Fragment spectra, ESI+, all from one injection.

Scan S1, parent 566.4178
{Mz: 95.0830; i: 13 | Mz: 97.1018; i: 14; id: C7H13+ | Mz: 103.0411; i: 15; id: C7H5N+• | Mz: 107.0855; i: 15; id: C8H11+ | Mz: 120.0798; i: 20; id: C8H10N+ | Mz: 121.0993; i: 21 | Mz: 124.0841; i: 15 | Mz: 133.0900; i: 14 | Mz: 151.1215; i: 15 | Mz: 173.0275; i: 18 | Mz: 176.0951; i: 15 | Mz: 182.1555; i: 12 | Mz: 225.1555; i: 13 | Mz: 229.1702; i: 12 | Mz: 249.0695; i: 13 | Mz: 264.2700; i: 19; id: C18H34N+ | Mz: 267.2434; i: 15 | Mz: 277.2931; i: 13 | Mz: 282.3142; i: 26; id: C19H40N+ | Mz: 283.2834; i: 17 | Mz: 361.2065; i: 12 | Mz: 362.2046; i: 13 | Mz: 369.1724; i: 13 | Mz: 382.3620; i: 13 | Mz: 384.7875; i: 13 | Mz: 410.3453; i: 16 | Mz: 425.3989; i: 100; id: C27H53O3+ | Mz: 426.4052; i: 22 | Mz: 489.4260; i: 13 | Mz: 508.5367; i: 12 | Mz: 517.3789; i: 13 | Mz: 520.5715; i: 13 | Mz: 533.9177; i: 14 | Mz: 550.5441; i: 12 | Mz: 564.5312; i: 13 | Mz: 564.6075; i: 61}
What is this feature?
LPE 24:0, C29H60NO7P, [M+H]+; lysophosphatidylethanolamine by its class-specific fragments. RT 9.9 min.

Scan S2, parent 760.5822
{Mz: 117.8442; i: 6 | Mz: 125.0054; i: 5 | Mz: 138.0566; i: 4 | Mz: 165.0441; i: 4 | Mz: 180.9524; i: 5; id: C3H2O7P+ | Mz: 184.0736; i: 100 | Mz: 185.0791; i: 12 | Mz: 200.0338; i: 5; id: C11H6NO3+ | Mz: 327.1837; i: 5 | Mz: 354.2801; i: 6; id: C24H36NO+ | Mz: 355.2086; i: 6 | Mz: 365.1834; i: 5 | Mz: 400.1920; i: 4 | Mz: 437.1833; i: 11 | Mz: 440.7084; i: 5 | Mz: 463.9079; i: 4 | Mz: 501.0680; i: 5 | Mz: 503.3220; i: 4 | Mz: 505.3443; i: 4 | Mz: 507.9260; i: 6 | Mz: 510.2314; i: 4 | Mz: 513.2667; i: 4 | Mz: 517.1516; i: 4 | Mz: 544.9924; i: 5 | Mz: 556.1447; i: 5 | Mz: 596.0355; i: 5 | Mz: 615.5467; i: 4; id: C37H76O4P+ | Mz: 620.1716; i: 5 | Mz: 630.0620; i: 4 | Mz: 636.2694; i: 4 | Mz: 667.3777; i: 5 | Mz: 676.6895; i: 5 | Mz: 706.4326; i: 6 | Mz: 726.5183; i: 5 | Mz: 758.5780; i: 8 | Mz: 760.5877; i: 7; id: C42H83NO8P+ (precursor)}
Which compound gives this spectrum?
Fragments are those of a phosphatidylcholine. Mass fits PC 34:1, C42H82NO8P, as [M+H]+. RT 6.4 min.

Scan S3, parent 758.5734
{Mz: 57.0676; i: 11 | Mz: 125.0196; i: 11 | Mz: 146.0833; i: 11 | Mz: 184.0728; i: 100 | Mz: 185.0789; i: 10 | Mz: 200.1715; i: 10 | Mz: 221.0811; i: 13; id: C12H13O4+ | Mz: 313.1383; i: 12; id: C12H26O7P+ | Mz: 327.9138; i: 14 | Mz: 332.7805; i: 10 | Mz: 399.6909; i: 11 | Mz: 405.2021; i: 10; id: C19H34O7P+ | Mz: 425.1612; i: 10 | Mz: 438.1996; i: 10 | Mz: 439.1947; i: 11 | Mz: 443.8143; i: 13 | Mz: 455.1721; i: 11 | Mz: 477.2058; i: 9 | Mz: 496.9514; i: 10 | Mz: 500.9921; i: 10 | Mz: 501.9803; i: 12 | Mz: 519.1469; i: 11 | Mz: 520.4657; i: 13 | Mz: 521.7363; i: 11 | Mz: 525.2566; i: 10 | Mz: 535.0007; i: 14 | Mz: 558.7962; i: 9 | Mz: 569.2910; i: 11 | Mz: 574.1439; i: 10 | Mz: 577.4973; i: 9 | Mz: 594.9583; i: 11 | Mz: 605.1646; i: 10 | Mz: 625.0918; i: 11 | Mz: 688.1758; i: 11 | Mz: 699.3123; i: 9 | Mz: 701.4113; i: 11}
What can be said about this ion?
PC 34:2, C42H80NO8P, [M+H]+; phosphatidylcholine by its class-specific fragments. RT 6.1 min.

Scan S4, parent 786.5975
{Mz: 111.1156; i: 5; id: C8H15+ | Mz: 124.0860; i: 6 | Mz: 173.1505; i: 7 | Mz: 174.1511; i: 7 | Mz: 184.0737; i: 100 | Mz: 185.9717; i: 5 | Mz: 186.0828; i: 10 | Mz: 289.0979; i: 4 | Mz: 369.2795; i: 6; id: C25H37O2+ | Mz: 397.3866; i: 4 | Mz: 426.1838; i: 7 | Mz: 427.7775; i: 9 | Mz: 427.9831; i: 3 | Mz: 428.0161; i: 3 | Mz: 496.3328; i: 6 | Mz: 520.5264; i: 6 | Mz: 523.4648; i: 6 | Mz: 524.3676; i: 5; id: C26H55NO7P+ | Mz: 526.3340; i: 7 | Mz: 544.3862; i: 5 | Mz: 599.4830; i: 6 | Mz: 601.5289; i: 4 | Mz: 603.5223; i: 10 | Mz: 641.5118; i: 4 | Mz: 647.4818; i: 3 | Mz: 648.5242; i: 7 | Mz: 669.4971; i: 8; id: C42H70O4P+ | Mz: 689.6347; i: 4 | Mz: 783.1770; i: 7 | Mz: 783.2459; i: 5 | Mz: 783.5909; i: 4 | Mz: 783.6878; i: 3 | Mz: 786.5938; i: 5; id: C44H85NO8P+ (precursor)}
Best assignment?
Level 3: PC 36:2 | C44H84NO8P | [M+H]+. RT 10.9 min.

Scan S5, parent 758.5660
{Mz: 80.0550; i: 14 | Mz: 85.0998; i: 15; id: C6H13+ | Mz: 86.0966; i: 12; id: C5H12N+ | Mz: 123.0428; i: 9; id: C7H7O2+ | Mz: 130.9930; i: 14 | Mz: 143.8338; i: 10 | Mz: 155.1456; i: 15 | Mz: 161.9207; i: 11 | Mz: 171.1679; i: 12 | Mz: 184.0737; i: 100 | Mz: 185.0644; i: 13 | Mz: 185.1103; i: 10 | Mz: 200.0959; i: 12 | Mz: 281.0492; i: 10 | Mz: 295.1143; i: 11 | Mz: 323.3552; i: 9 | Mz: 351.7148; i: 11 | Mz: 391.7120; i: 11 | Mz: 399.2546; i: 12 | Mz: 410.2321; i: 15 | Mz: 440.1583; i: 9 | Mz: 506.7133; i: 16 | Mz: 515.8918; i: 12 | Mz: 523.1685; i: 13 | Mz: 535.2132; i: 14 | Mz: 568.6946; i: 11 | Mz: 578.2437; i: 11 | Mz: 591.5991; i: 10 | Mz: 615.5278; i: 9 | Mz: 616.5442; i: 12; id: C36H75NO4P+ | Mz: 617.6750; i: 9 | Mz: 643.6171; i: 9 | Mz: 658.6618; i: 13 | Mz: 663.8860; i: 10 | Mz: 670.6950; i: 9 | Mz: 679.6774; i: 11}
Annotation?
Fragments are those of a phosphatidylcholine. Mass fits PC 34:2, C42H80NO8P, as [M+H]+. RT 13.5 min.

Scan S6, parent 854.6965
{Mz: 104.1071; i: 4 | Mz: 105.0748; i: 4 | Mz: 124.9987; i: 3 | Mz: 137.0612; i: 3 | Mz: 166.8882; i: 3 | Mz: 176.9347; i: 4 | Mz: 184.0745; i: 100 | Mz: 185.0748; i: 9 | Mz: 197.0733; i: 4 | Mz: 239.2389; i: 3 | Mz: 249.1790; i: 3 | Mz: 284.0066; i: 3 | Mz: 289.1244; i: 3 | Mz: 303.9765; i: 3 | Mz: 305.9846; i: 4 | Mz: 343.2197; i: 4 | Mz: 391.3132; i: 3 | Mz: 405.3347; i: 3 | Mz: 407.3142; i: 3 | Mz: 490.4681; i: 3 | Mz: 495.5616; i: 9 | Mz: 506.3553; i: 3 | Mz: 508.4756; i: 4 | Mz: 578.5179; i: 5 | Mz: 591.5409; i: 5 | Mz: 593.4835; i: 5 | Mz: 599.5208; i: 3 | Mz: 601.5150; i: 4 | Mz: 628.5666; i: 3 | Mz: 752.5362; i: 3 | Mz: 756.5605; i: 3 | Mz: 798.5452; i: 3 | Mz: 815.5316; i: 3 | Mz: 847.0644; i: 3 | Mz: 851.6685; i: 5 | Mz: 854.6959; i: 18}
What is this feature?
Lipid: PC O-42:3 (C50H96NO7P, [M+H]+). RT 9.4 min.

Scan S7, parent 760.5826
{Mz: 86.0984; i: 12 | Mz: 101.0689; i: 11 | Mz: 112.0372; i: 12 | Mz: 176.0658; i: 11 | Mz: 184.0746; i: 100 | Mz: 186.1693; i: 12 | Mz: 245.1071; i: 11 | Mz: 286.1475; i: 9 | Mz: 286.9349; i: 11 | Mz: 312.8574; i: 12 | Mz: 329.1357; i: 11 | Mz: 331.0571; i: 12 | Mz: 351.1482; i: 10 | Mz: 381.1652; i: 11 | Mz: 395.8657; i: 11 | Mz: 397.2353; i: 11 | Mz: 398.8058; i: 11 | Mz: 403.3561; i: 10; id: C27H47O2+ | Mz: 415.0615; i: 10 | Mz: 436.2882; i: 14 | Mz: 437.1813; i: 11 | Mz: 455.1855; i: 14 | Mz: 488.1420; i: 13 | Mz: 489.7596; i: 9 | Mz: 494.0273; i: 10 | Mz: 531.1325; i: 10 | Mz: 593.0067; i: 13 | Mz: 596.8857; i: 11 | Mz: 597.1382; i: 11 | Mz: 604.5348; i: 10 | Mz: 630.9211; i: 11 | Mz: 647.0002; i: 10 | Mz: 650.2251; i: 11 | Mz: 667.0344; i: 10 | Mz: 756.7172; i: 11 | Mz: 760.5804; i: 15; id: C42H83NO8P+ (precursor)}
Identity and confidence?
Level 3: PC 34:1 | C42H82NO8P | [M+H]+. RT 5.7 min.

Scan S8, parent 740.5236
{Mz: 93.0682; i: 13 | Mz: 95.0869; i: 14 | Mz: 109.1007; i: 23; id: C8H13+ | Mz: 119.0885; i: 20 | Mz: 135.1144; i: 19 | Mz: 137.1312; i: 15; id: C10H17+ | Mz: 146.9807; i: 33 | Mz: 164.0067; i: 18 | Mz: 184.0727; i: 97 | Mz: 185.0748; i: 23 | Mz: 186.0775; i: 23 | Mz: 189.1322; i: 17 | Mz: 239.2318; i: 17 | Mz: 250.1729; i: 33 | Mz: 269.2244; i: 21; id: C20H29+ | Mz: 282.2838; i: 35 | Mz: 310.2262; i: 19 | Mz: 313.2758; i: 43; id: C22H35N+• | Mz: 335.2991; i: 14 | Mz: 339.1393; i: 14 | Mz: 362.2726; i: 15 | Mz: 459.3432; i: 13; id: C29H47O4+ | Mz: 541.4724; i: 17 | Mz: 556.5142; i: 24 | Mz: 558.4815; i: 26 | Mz: 559.4891; i: 24 | Mz: 599.5041; i: 100; id: C39H67O4+ | Mz: 600.5038; i: 60 | Mz: 601.5176; i: 37; id: C39H69O4+ | Mz: 602.5137; i: 17; id: C38H68NO4+ | Mz: 603.5375; i: 36; id: C39H71O4+ | Mz: 680.4929; i: 26 | Mz: 681.5079; i: 17; id: C39H72NO6P+• | Mz: 682.4784; i: 46; id: C38H69NO7P+ loss of C3H6O | Mz: 683.4699; i: 26 | Mz: 698.5047; i: 13}
What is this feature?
Ion formula C41H75NO8P+; adduct and structure open. RT 9.1 min.

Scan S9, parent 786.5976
{Mz: 107.0831; i: 10 | Mz: 133.1011; i: 12; id: C10H13+ | Mz: 183.9327; i: 14 | Mz: 184.0737; i: 100 | Mz: 184.2186; i: 8 | Mz: 185.0759; i: 21 | Mz: 209.1115; i: 14 | Mz: 309.1760; i: 9 | Mz: 322.2367; i: 9; id: C19H32NO3+ | Mz: 363.2825; i: 10 | Mz: 402.2225; i: 8 | Mz: 428.2778; i: 9 | Mz: 443.2574; i: 15; id: C23H40O6P+ | Mz: 455.3247; i: 9; id: C26H48O4P+ | Mz: 461.2607; i: 15 | Mz: 468.1947; i: 11 | Mz: 482.3258; i: 10; id: C23H49NO7P+ | Mz: 493.2668; i: 9 | Mz: 496.3046; i: 9; id: C23H47NO8P+ | Mz: 498.4037; i: 14; id: C29H57NO3P+ | Mz: 504.3024; i: 9 | Mz: 506.3187; i: 11 | Mz: 524.4141; i: 9 | Mz: 529.0402; i: 10 | Mz: 531.1454; i: 8 | Mz: 546.3620; i: 9 | Mz: 565.0587; i: 15 | Mz: 576.5135; i: 9; id: C33H71NO4P+ | Mz: 578.5038; i: 9 | Mz: 603.2150; i: 11 | Mz: 603.5239; i: 9 | Mz: 604.5339; i: 11 | Mz: 641.5197; i: 9 | Mz: 646.4330; i: 8 | Mz: 723.5901; i: 13 | Mz: 786.6004; i: 16; id: C44H85NO8P+ (precursor)}
Which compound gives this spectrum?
phosphatidylcholine; PC 36:2; C44H84NO8P; [M+H]+. RT 7.3 min.

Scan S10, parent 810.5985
{Mz: 87.0973; i: 7 | Mz: 109.1004; i: 5; id: C8H13+ | Mz: 125.1309; i: 5 | Mz: 155.0118; i: 6 | Mz: 172.0845; i: 6 | Mz: 184.0461; i: 6 | Mz: 184.0734; i: 100 | Mz: 184.1135; i: 6 | Mz: 185.0753; i: 12 | Mz: 204.0887; i: 5 | Mz: 253.0629; i: 6 | Mz: 256.9547; i: 5 | Mz: 321.2792; i: 5; id: C21H37O2+ | Mz: 338.3412; i: 6; id: C22H44NO+ | Mz: 339.2940; i: 11; id: C24H37N+• | Mz: 351.2598; i: 7 | Mz: 354.2990; i: 6; id: C21H40NO3+ | Mz: 377.3150; i: 6; id: C21H46O3P+ | Mz: 397.2152; i: 6 | Mz: 425.2927; i: 6 | Mz: 428.2576; i: 5 | Mz: 475.3781; i: 12; id: C30H51O4+ | Mz: 477.2366; i: 5 | Mz: 479.4060; i: 5; id: C30H55O4+ | Mz: 482.5580; i: 5 | Mz: 485.2780; i: 6 | Mz: 494.5750; i: 6 | Mz: 499.2632; i: 7 | Mz: 574.2158; i: 8 | Mz: 671.6640; i: 6 | Mz: 794.4828; i: 6 | Mz: 807.3939; i: 7 | Mz: 807.6085; i: 6 | Mz: 808.5789; i: 8 | Mz: 808.7275; i: 9 | Mz: 810.5929; i: 13; id: C46H85NO8P+ (precursor)}
Best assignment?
Lipid: PC 38:4 (C46H84NO8P, [M+H]+). Only the total of carbons and double bonds is known. RT 8.5 min.

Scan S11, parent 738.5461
{Mz: 120.9659; i: 11 | Mz: 123.1180; i: 7 | Mz: 164.0068; i: 23 | Mz: 184.0740; i: 39 | Mz: 195.1251; i: 8; id: C11H17NO2+• | Mz: 281.0497; i: 7 | Mz: 299.0652; i: 6; id: C13H16O6P+ | Mz: 302.2259; i: 13 | Mz: 313.2836; i: 7 | Mz: 363.2838; i: 6 | Mz: 375.3629; i: 9; id: C26H47O+ | Mz: 390.2661; i: 7; id: C23H36NO4+ | Mz: 412.3735; i: 8 | Mz: 453.2968; i: 8; id: C22H46O7P+ | Mz: 473.3159; i: 9 | Mz: 504.3854; i: 7 | Mz: 529.4764; i: 6 | Mz: 558.5068; i: 6 | Mz: 575.5280; i: 7 | Mz: 576.5028; i: 6 | Mz: 577.5197; i: 11; id: C37H69O4+ | Mz: 589.4504; i: 7 | Mz: 595.4744; i: 8; id: C39H63O4+ | Mz: 597.4825; i: 12 | Mz: 599.4882; i: 7 | Mz: 601.5203; i: 32; id: C39H69O4+ | Mz: 601.5777; i: 8 | Mz: 602.5435; i: 6 | Mz: 638.5648; i: 8; id: C39H77NO3P+ loss of C3O4 | Mz: 641.5168; i: 7 | Mz: 683.5552; i: 7 | Mz: 697.9328; i: 9 | Mz: 734.5528; i: 7 | Mz: 735.4258; i: 7 | Mz: 735.4744; i: 6 | Mz: 738.5464; i: 100; id: C42H77NO7P+ (precursor)}
Which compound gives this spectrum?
Level 3: PC O-34:5 | C42H76NO7P | [M+H]+. RT 10.9 min.

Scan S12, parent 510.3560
{Mz: 85.0978; i: 9 | Mz: 98.9822; i: 15 | Mz: 99.0901; i: 10 | Mz: 110.0805; i: 12 | Mz: 123.1176; i: 9; id: C9H15+ | Mz: 132.1077; i: 12 | Mz: 143.9862; i: 8 | Mz: 155.0126; i: 12 | Mz: 158.1384; i: 9 | Mz: 181.1557; i: 9 | Mz: 191.1052; i: 9; id: C12H15O2+ | Mz: 193.0061; i: 8 | Mz: 197.0982; i: 9 | Mz: 208.1125; i: 11; id: C15H14N+ | Mz: 216.0587; i: 13 | Mz: 254.2831; i: 14; id: C17H36N+ | Mz: 255.2876; i: 8 | Mz: 282.3166; i: 9; id: C19H40N+ | Mz: 299.1606; i: 9; id: C12H28O6P+ | Mz: 303.1380; i: 16 | Mz: 321.1067; i: 8 | Mz: 337.2523; i: 12; id: C17H38O4P+ | Mz: 337.3435; i: 8; id: C23H45O+ | Mz: 338.3403; i: 12; id: C22H44NO+ | Mz: 339.3467; i: 9 | Mz: 369.3352; i: 100; id: C23H45O3+ | Mz: 370.3383; i: 17 | Mz: 408.2089; i: 9 | Mz: 423.1267; i: 9 | Mz: 449.2905; i: 10 | Mz: 450.3166; i: 10 | Mz: 470.2231; i: 8 | Mz: 478.8532; i: 11 | Mz: 492.5516; i: 13 | Mz: 508.5367; i: 9 | Mz: 508.5815; i: 12}
What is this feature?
[M+H]+ of LPE 20:0, C25H52NO7P (rule-based lipid annotation). The spectrum gives chain length, not branching or attachment site. RT 8.1 min.

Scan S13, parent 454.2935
{Mz: 81.0720; i: 7 | Mz: 85.1016; i: 6; id: C6H13+ | Mz: 95.0875; i: 11 | Mz: 96.0878; i: 5 | Mz: 109.1029; i: 6 | Mz: 110.0598; i: 7; id: C6H8NO+ | Mz: 114.0515; i: 5 | Mz: 117.0731; i: 8 | Mz: 117.0925; i: 8 | Mz: 119.0907; i: 5 | Mz: 124.0181; i: 6 | Mz: 135.1088; i: 5 | Mz: 137.1032; i: 5 | Mz: 139.1511; i: 6 | Mz: 147.1330; i: 6 | Mz: 155.0099; i: 11; id: C3H8O5P+ | Mz: 173.0222; i: 6 | Mz: 189.0993; i: 6 | Mz: 198.0514; i: 6; id: C5H13NO5P+ | Mz: 219.2175; i: 6 | Mz: 221.2193; i: 5 | Mz: 228.1961; i: 6; id: C13H26NO2+ | Mz: 239.2321; i: 7 | Mz: 240.2467; i: 6 | Mz: 251.1348; i: 6 | Mz: 257.2454; i: 13; id: C16H33O2+ | Mz: 270.2445; i: 5 | Mz: 278.9571; i: 6 | Mz: 282.2769; i: 13; id: C18H36NO+ | Mz: 283.2818; i: 6 | Mz: 300.2831; i: 6 | Mz: 313.2755; i: 100; id: C19H37O3+ | Mz: 314.2786; i: 17 | Mz: 315.2842; i: 7 | Mz: 383.3031; i: 11 | Mz: 414.2685; i: 6}
What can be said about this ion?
[M+H]+ of LPE 16:0, C21H44NO7P (rule-based lipid annotation). RT 6.6 min.

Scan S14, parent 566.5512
{Mz: 96.0763; i: 5 | Mz: 116.0667; i: 5 | Mz: 124.0838; i: 5 | Mz: 135.1136; i: 5 | Mz: 145.9902; i: 5 | Mz: 189.1680; i: 6 | Mz: 225.2214; i: 5; id: C15H29O+ | Mz: 232.2503; i: 5 | Mz: 236.2381; i: 5; id: C16H30N+ | Mz: 241.7241; i: 5 | Mz: 247.1973; i: 5 | Mz: 247.2411; i: 5; id: C18H31+ | Mz: 252.2676; i: 14; id: C17H34N+ | Mz: 253.2597; i: 5 | Mz: 253.2690; i: 5 | Mz: 264.2694; i: 100; id: C18H34N+ | Mz: 265.2710; i: 19 | Mz: 279.1004; i: 5 | Mz: 282.2793; i: 21; id: C18H36NO+ | Mz: 282.3165; i: 8; id: C19H40N+ | Mz: 283.2803; i: 7 | Mz: 287.2967; i: 7 | Mz: 291.1941; i: 5 | Mz: 310.3176; i: 5 | Mz: 311.3061; i: 6 | Mz: 312.3135; i: 5 | Mz: 317.1626; i: 5 | Mz: 352.3534; i: 5 | Mz: 454.7542; i: 5 | Mz: 510.5629; i: 7; id: C34H72NO+ loss of C2O2 | Mz: 521.5523; i: 7 | Mz: 524.6030; i: 6 | Mz: 530.5234; i: 6 | Mz: 548.5347; i: 5 | Mz: 563.5877; i: 5 | Mz: 564.6107; i: 12}
What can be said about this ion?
[M+H]+ of Cer 18:1;O2/18:0, C36H71NO3 (rule-based lipid annotation). RT 11.8 min.

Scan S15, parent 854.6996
{Mz: 104.1055; i: 8 | Mz: 124.9997; i: 7; id: C2H6O4P+ | Mz: 127.0393; i: 7; id: C6H7O3+ | Mz: 145.9920; i: 8 | Mz: 155.1504; i: 8 | Mz: 158.0784; i: 8 | Mz: 168.0688; i: 8 | Mz: 184.0726; i: 100 | Mz: 184.1085; i: 15; id: C6H19NO3P+ | Mz: 185.0780; i: 18 | Mz: 250.0110; i: 7; id: C7H9NO7P+ | Mz: 264.2614; i: 8 | Mz: 269.1439; i: 7 | Mz: 281.9961; i: 8 | Mz: 283.0185; i: 10 | Mz: 283.9991; i: 8 | Mz: 295.1548; i: 7 | Mz: 307.2637; i: 7; id: C20H35O2+ | Mz: 333.0890; i: 8 | Mz: 376.7302; i: 8 | Mz: 429.3020; i: 7 | Mz: 449.1826; i: 7 | Mz: 449.4059; i: 7 | Mz: 462.2951; i: 7; id: C23H45NO6P+ | Mz: 466.5405; i: 8 | Mz: 505.3532; i: 8 | Mz: 509.1184; i: 7 | Mz: 553.3636; i: 7 | Mz: 554.3553; i: 8 | Mz: 576.5261; i: 8 | Mz: 577.5182; i: 10; id: C37H69O4+ | Mz: 653.4929; i: 8; id: C38H70O6P+ | Mz: 756.5370; i: 7 | Mz: 797.5167; i: 8 | Mz: 837.7111; i: 7 | Mz: 854.6974; i: 16; id: C50H97NO7P+ (precursor)}
Which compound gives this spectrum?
[M+H]+ of PC O-42:3, C50H96NO7P (rule-based lipid annotation). RT 8.1 min.

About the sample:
Mass spectrometer: maXis
Study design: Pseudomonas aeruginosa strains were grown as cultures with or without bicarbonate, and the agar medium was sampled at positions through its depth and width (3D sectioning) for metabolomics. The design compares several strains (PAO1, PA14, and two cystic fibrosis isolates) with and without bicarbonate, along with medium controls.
Sample metadata: run type: medium control
Study: Bicarbonate and Pseudomonas 3D
Keywords: 3D Microbial culture
